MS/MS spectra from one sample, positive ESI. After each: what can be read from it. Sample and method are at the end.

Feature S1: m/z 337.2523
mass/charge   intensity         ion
   337.2530         999 precursor
   319.2427         274 C24H31+ (H2O lost)
   309.2581         205 C23H33+ (CO lost)
   255.1747         158 C18H23O+ (C6H10 lost)
   209.1329         153   C16H17+
   227.1431         145  C16H19O+
    95.0856         125    C7H11+
   107.0856         101    C8H11+
   131.0859          96   C10H11+
   225.1641          86   C17H21+
   145.1014          81   C11H13+
    81.0701          79     C6H9+
   320.2462          68
   237.1637          67   C18H21+
The ion is C24H33O+. Possibly formed in the source. (p = 0.90). RT 4.7 min.

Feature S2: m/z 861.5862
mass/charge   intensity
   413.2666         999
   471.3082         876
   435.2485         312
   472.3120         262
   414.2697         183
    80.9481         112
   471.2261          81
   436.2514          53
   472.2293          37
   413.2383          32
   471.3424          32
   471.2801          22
Unassigned. RT 4.7 min.

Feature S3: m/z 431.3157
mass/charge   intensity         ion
   119.0858         999    C9H11+
   135.0808         371   C9H11O+
   107.0857         109    C8H11+
    69.0339          75    C4H5O+
   395.2948          72 C27H39O2+ (2 H2O lost)
   120.0891          67
   413.3055          64 C27H41O3+ (H2O lost)
    81.0700          52     C6H9+
    95.0856          46    C7H11+
   135.1173          42   C10H15+
   133.0652          41    C9H9O+
   281.1386          33
   109.1013          33
   145.1014          32
The ion is C27H43O4+. (p = 0.98). RT 4.7 min.

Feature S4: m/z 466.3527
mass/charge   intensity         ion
   395.2947         999 C27H39O2+ (H9NO3 lost)
   413.3055         628 C27H41O3+ (2 H2O + NH3 lost)
   377.2841         296 C27H37O+ (H11NO4 lost)
   396.2980         287
   145.1015         236   C11H13+
   313.2166         197
   431.3160         193 C27H43O4+ (H2O + NH3 lost)
   287.2007         180
   414.3087         162
   251.1795         135   C19H23+
   143.0859         128   C11H11+
    97.1013         121    C7H13+
   109.1014         115    C8H13+
   169.1014         113   C13H13+
Level 3: related to the [M+NH4]+ ion of trihydroxycholestanoic acid, CC(CCCC(C)C1CCC2C3C(O)CC4CC(O)CCC4(C)C3CC(O)C12C)C(=O)O, with -H2 (-2.0157 Da). 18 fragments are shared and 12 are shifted. That gives C27H44O5 ([M+NH4]+). The link is tentative. RT 4.8 min.

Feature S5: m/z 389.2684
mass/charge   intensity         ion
   325.2527         999 C23H33O+ (CH2O2 + H2O lost)
   147.1171         697   C11H15+
   371.2581         575 C24H35O3+ (H2O lost)
   145.1015         433   C11H13+
   309.2578         409 C23H33+ (CH4O4 lost)
   149.0235         322   C8H5O3+
   326.2561         294
   355.2634         261
   353.2477         244 C24H33O2+ (2 H2O lost)
   372.2617         163
   307.2421         157 C23H31+ (CH6O4 lost)
   213.1641         146   C16H21+
   199.1487         138   C15H19+
   335.2372         132 C24H31O+ (3 H2O lost)
The ion is C24H37O4+. Likely class: Steroids and steroid derivatives. (p = 1.00). RT 4.8 min.

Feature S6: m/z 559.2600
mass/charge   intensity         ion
   440.2234         999
   250.1028         685 C17H13FN+
   292.1497         367 C20H19FN+
   441.2267         299
   276.1184         236 C19H15FN+
   380.1658         147
   422.2126         125
   251.1061         113
   466.2027          87
   362.1553          86
   293.1531          76
   294.1657          66 C20H21FN+
   318.1653          54 C22H21FN+
   277.1220          46
Ion C33H36FN2O5+, likely [M+H]+ of C33H35FN2O5; structure open. Likely class: Pyrroles. (p = 1.00). RT 4.8 min.

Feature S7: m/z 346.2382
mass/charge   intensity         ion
   346.2380         999 precursor
   123.0444         945   C7H7O2+
   149.0601         194   C9H9O2+
   163.0754         141 C10H11O2+
    74.0967         137   C4H12N+
   273.1485         117 C17H21O3+ (C4H11N lost)
   107.0494         111    C7H7O+
    95.0856         101    C7H11+
    81.0702          92     C6H9+
    81.0337          82    C5H5O+
   175.0757          80 C11H11O2+
    57.0704          72     C4H9+
   131.0498          72    C9H7O+
    69.0702          66     C5H9+
Ion C21H32NO3+, likely [M+H]+ of C21H31NO3; structure open. Likely class: Phenols. (p = 0.95). RT 4.8 min.
Chance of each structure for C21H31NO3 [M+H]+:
  CC(C)CNC(=O)C=CC=CCCCCCCc1ccc(O)c(O)c1 (in silico), p=21%
  not listed, p=79%

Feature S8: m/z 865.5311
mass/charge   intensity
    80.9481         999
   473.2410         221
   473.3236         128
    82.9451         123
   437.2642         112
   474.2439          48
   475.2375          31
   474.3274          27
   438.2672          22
No annotation. RT 4.9 min.

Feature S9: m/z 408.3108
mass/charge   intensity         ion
   355.2633         999 C24H35O2+ (2 H2O + NH3 lost)
   337.2527         424 C24H33O+ (H9NO3 lost)
   373.2738         338 C24H37O3+ (H2O + NH3 lost)
   356.2667         274
   338.2560         122
   374.2772         108
   357.2794         104
   319.2422          88 C24H31+ (H11NO4 lost)
   213.1641          78   C16H21+
   408.3111          75 precursor
   159.1169          48   C12H15+
   121.1014          43    C9H13+
   147.1171          41   C11H15+
   285.2215          41
The ion is C24H42NO4+. Likely class: Steroids and steroid derivatives. (p = 1.00). RT 5.0 min.

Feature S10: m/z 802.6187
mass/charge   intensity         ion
   357.2791         999 C24H37O2+
   358.2824         249
   413.2665         131
   339.2686         121  C24H35O+
   375.2898          69 C24H39O3+
   215.1796          61   C16H23+
   410.3269          49 C24H44NO4+
   195.1386          48 C12H19O2+
   221.1538          43 C14H21O2+
   321.2579          42   C24H33+
   135.1172          41   C10H15+
   243.2110          37
   175.1485          37
   161.1327          33
The ion is C48H84NO8+. Another ion of the same compound would help confirm this. (p = 0.98). RT 5.0 min.

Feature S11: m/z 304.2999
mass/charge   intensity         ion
   304.3001         999 precursor
    91.0543         508     C7H7+
   212.2377         249 C14H30N+ (C7H8 lost)
    58.0657         178    C3H8N+
   213.2411          44
    92.0576          33
   180.1027          11
[M]+ of C21H38N: Benzododecinium, CCCCCCCCCCCC[N+](C)(C)Cc1ccccc1, or an isomer much like it. Likely class: Benzene and substituted derivatives. (p = 0.97). RT 5.0 min.
Chance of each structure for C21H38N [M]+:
  Benzododecinium, CCCCCCCCCCCC[N+](C)(C)Cc1ccccc1, p=97%
  not listed, p=3%

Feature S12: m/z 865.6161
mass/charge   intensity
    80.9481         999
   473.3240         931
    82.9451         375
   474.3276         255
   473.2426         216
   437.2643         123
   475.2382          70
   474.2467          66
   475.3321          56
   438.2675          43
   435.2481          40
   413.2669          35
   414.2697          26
Unknown. RT 5.0 min.

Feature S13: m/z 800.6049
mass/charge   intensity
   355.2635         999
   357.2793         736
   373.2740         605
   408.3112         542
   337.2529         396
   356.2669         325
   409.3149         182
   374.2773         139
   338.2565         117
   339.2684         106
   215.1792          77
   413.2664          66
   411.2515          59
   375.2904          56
Unassigned. RT 5.0 min.

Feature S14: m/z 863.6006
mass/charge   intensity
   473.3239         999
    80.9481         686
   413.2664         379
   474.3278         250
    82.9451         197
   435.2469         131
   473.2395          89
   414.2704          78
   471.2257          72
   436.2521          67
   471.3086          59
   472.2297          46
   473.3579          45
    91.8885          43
Not annotated. RT 5.0 min.

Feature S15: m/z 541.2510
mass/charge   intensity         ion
   422.2128         999
   448.1918         939
   250.1028         796 C17H13FN+
   276.1183         575 C19H15FN+
   292.1496         545 C20H19FN+
   380.1657         395
   449.1956         308
   423.2155         285
   276.0824         253
   318.1288         186
   318.1650         146 C22H21FN+
   362.1555         143
   302.0980         131
   277.1223         129
The ion is C33H34FN2O4+. Likely class: Pyrroles. (p = 1.00). RT 5.1 min.

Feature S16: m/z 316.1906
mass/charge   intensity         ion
   135.0444         999   C8H7O2+
    86.0966         944   C5H12N+
   316.1908         628 precursor
    69.0702         267     C5H9+
   112.0758         251  C6H10NO+
    95.0855         213    C7H11+
    81.0701         205     C6H9+
   109.1014         181    C8H13+
   213.0914         171 C14H13O2+
    57.0704         168     C4H9+
    83.0857         144    C6H11+
   194.1546         136 C12H20NO+
    71.0859         124    C5H11+
    97.1013         121    C7H13+
The ion is C19H26NO3+. Likely class: Benzodioxoles. (p = 1.00). RT 5.1 min.

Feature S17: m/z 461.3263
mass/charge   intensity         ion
   165.0912         999 C10H13O2+
   119.0859         316    C9H11+
    81.0701         175     C6H9+
   109.1015         147    C8H13+
   151.0757         133  C9H11O2+
   121.1014         110    C9H13+
   205.1228          89 C13H17O2+
    69.0703          84     C5H9+
   191.1070          79 C12H15O2+
   135.1174          78   C10H15+
   107.0858          76    C8H11+
    95.0857          73    C7H11+
   166.0946          73
   159.1174          64   C12H15+
The ion is C28H45O5+. (p = 0.97). RT 5.2 min.

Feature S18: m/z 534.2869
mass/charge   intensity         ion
   148.0043         999 C2H7NNaO3S+
   384.2189         172 C18H35NNaO4S+
    95.0857         132    C7H11+
   121.1015         112    C9H13+
   109.1014          99    C8H13+
    91.8904          96
   107.0857          92    C8H11+
   145.1019          88   C11H13+
   119.0859          76    C9H11+
    81.0703          74     C6H9+
   534.2883          72 precursor
   311.3187          65
   105.0698          63     C8H9+
   378.0002          60
Ion C27H45NNaO6S+, likely [M+Na]+ of C27H45NO6S; structure open. (p = 0.98). RT 5.2 min.
Chance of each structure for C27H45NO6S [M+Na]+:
  CC(C1CC1C(=O)NCCS(=O)(=O)O)C1CCC2C3C(O)CC4CC(O)CCC4(C)C3CCC12C, p=38%
  CC(CC(C)C1CCC2C3C(=O)CC4CC(O)CCC4(C)C3CCC12C)C(=O)NCCS(=O)(=O)O, p=5%
  CC(CCC(=O)NCCS(=O)(=O)O)C1CCC2C3CCC4CC(OC=O)CCC4(C)C3CCC12C (in silico), p=3%
  not listed, p=54%

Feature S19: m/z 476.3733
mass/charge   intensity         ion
   100.0758         999  C5H10NO+
   458.3636         161 C29H48NO3+ (H2O lost)
   118.0865         152 C5H12NO2+
   165.0914         105 C10H13O2+
   459.3665          80
   101.0598          73   C5H9O2+
    81.0701          57     C6H9+
   101.0793          57
    95.0857          49    C7H11+
   121.1016          47    C9H13+
   476.3743          45 precursor
   109.1015          38
   107.0856          37
   323.2732          31
The ion is C29H50NO4+. (p = 1.00). RT 5.2 min.

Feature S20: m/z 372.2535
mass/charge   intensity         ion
   372.2536         999 precursor
   123.0444         664   C7H7O2+
    95.0856         217    C7H11+
   149.0600         199   C9H9O2+
   163.0755         177 C10H11O2+
   131.0496         147    C9H7O+
   107.0494         147    C7H7O+
   175.0758         136 C11H11O2+
   137.0238         133   C7H5O3+
    81.0701         128     C6H9+
    72.0812         115   C4H10N+
   109.1015         110    C8H13+
    90.9768          94
   271.1696          91 C18H23O2+
Ion C23H34NO3+, likely [M+H]+ of C23H33NO3; structure open. Likely class: Phenols. (p = 0.96). RT 5.2 min.
Chance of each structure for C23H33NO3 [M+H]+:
  CC(C)CNC(=O)C=CC=CCCCCCCC=Cc1ccc(O)c(O)c1 (in silico), p=18%
  CC(C)CNC(=O)C=CCCCCCCCC=Cc1ccc2c(c1)OCO2, p=3%
  not listed, p=79%

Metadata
Organism: Homo sapiens
Mass spectrometer: Q Exactive
Preparation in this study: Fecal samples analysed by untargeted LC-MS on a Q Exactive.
Clinical group: inflammatory bowel disease
Material: feces
Data set: IBD Stool Samples Metabolomics
